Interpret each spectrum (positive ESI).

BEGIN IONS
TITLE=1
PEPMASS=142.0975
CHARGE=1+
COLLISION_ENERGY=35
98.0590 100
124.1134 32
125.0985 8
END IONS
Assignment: Composition C6H12N3O+; not identified further. tR 14.5 min.
Candidates for C6H11N3O [M+H]+, with the chance of each: 0.10 Histidinol, NC(CO)Cc1c[nH]cn1; 0.90 something else

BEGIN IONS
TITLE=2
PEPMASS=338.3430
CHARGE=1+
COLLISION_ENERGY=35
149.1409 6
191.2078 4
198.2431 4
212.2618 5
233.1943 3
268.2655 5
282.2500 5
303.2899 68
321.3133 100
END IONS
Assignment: Composition C22H44NO+; not identified further. tR 40.6 min.

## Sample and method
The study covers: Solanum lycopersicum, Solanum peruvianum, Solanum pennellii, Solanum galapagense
MS platform: LTQ-FT (Thermo Fisher Scientific)
Sample metadata: organism: Solanum lycopersicum; tissue: fruit; cultivar: Micro-Tom
Study: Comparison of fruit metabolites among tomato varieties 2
